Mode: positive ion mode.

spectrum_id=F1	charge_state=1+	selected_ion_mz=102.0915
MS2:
70.0656 999 C4H8N+ loss of CH4O
102.0917 572 C5H12NO+ precursor
85.0650 318 C5H9O+ loss of NH3
74.0967 292 C4H12N+ loss of CO
53.0392 199 C4H5+ loss of CH7NO
57.0704 147 C4H9+ loss of CH3NO
84.9599 111
60.0448 107 C2H6NO+ loss of C3H6
58.0657 91 C3H8N+ loss of C2H4O
56.9654 74
87.0681 70
55.0548 69 C4H7+ loss of CH5NO
72.0811 52 C4H10N+ loss of CH2O
79.0180 46
Annotation: The ion is C5H12NO+. RT = 1.3 min

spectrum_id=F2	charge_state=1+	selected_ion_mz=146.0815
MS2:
70.0655 999 C4H8N+ loss of C2H4O3
114.0553 429 C5H8NO2+ loss of CH4O
102.0916 416 C5H12NO+ loss of CO2
85.0650 219 C5H9O+ loss of CH3NO2
71.0688 66
53.0392 42 C4H5+ loss of C2H7NO3
96.0445 42 C5H6NO+ loss of CH6O2
103.0948 41
87.0680 41
Annotation: The ion is C6H12NO3+. RT = 1.3 min

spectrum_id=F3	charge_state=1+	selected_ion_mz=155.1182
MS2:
113.1076 999 C6H13N2+ loss of C2H2O
96.0809 202 C6H10N+ loss of C2H5NO
127.0869 187 C6H11N2O+ loss of C2H4
138.0916 120 C8H12NO+ loss of NH3
84.0810 110 C5H10N+ loss of C3H5NO
155.1182 91 C8H15N2O+ precursor
70.0655 42 C4H8N+ loss of C4H7NO
Annotation: The ion is C8H15N2O+. RT = 1.2 min

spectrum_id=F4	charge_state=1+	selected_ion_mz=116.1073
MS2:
116.1073 999 C6H14NO+ precursor
57.0704 168 C4H9+ loss of C2H5NO
58.0293 121 C2H4NO+ loss of C4H10
74.0604 58 C3H8NO+ loss of C3H6
85.0650 43 C5H9O+ loss of CH5N
98.0966 31 C6H12N+ loss of H2O
56.0500 19 C3H6N+ loss of C3H8O
60.0448 14 C2H6NO+ loss of C4H8
59.0735 11
58.0738 10
100.1122 9
58.0657 8 C3H8N+ loss of C3H6O
59.0328 7
Annotation: The ion is C6H14NO+. RT = 1.2 min

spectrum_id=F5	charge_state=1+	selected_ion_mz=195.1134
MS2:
151.0868 999 C8H11N2O+ loss of C2H4O
195.1133 556 C10H15N2O2+ precursor
94.0653 551 C6H8N+ loss of C4H7NO2
70.0655 499 C4H8N+ loss of C6H7NO2
177.1024 273 C10H13N2O+ loss of H2O
179.0815 219 C9H11N2O2+ loss of CH4
150.0917 169 C9H12NO+ loss of CH3NO
178.0865 165 C10H12NO2+ loss of NH3
136.0761 156 C8H10NO+ loss of C2H5NO
153.1024 127 C8H13N2O+ loss of C2H2O
138.0918 123 C8H12NO+ loss of C2H3NO
84.0811 121 C5H10N+ loss of C5H5NO2
149.1073 118 C9H13N2+ loss of CH2O2
180.1022 95
Annotation: The ion is C10H15N2O2+. RT = 1.2 min

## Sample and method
Source: Homo sapiens
MS platform: Q Exactive
Study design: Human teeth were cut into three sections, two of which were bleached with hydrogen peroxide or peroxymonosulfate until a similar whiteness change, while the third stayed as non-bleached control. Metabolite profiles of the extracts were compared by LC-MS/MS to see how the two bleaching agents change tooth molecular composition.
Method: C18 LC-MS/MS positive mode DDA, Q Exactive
Material: tooth crown (enamel and dentin)
Treatment: hydrogen peroxide bleaching
Title: phase 3 300 human teeth samples
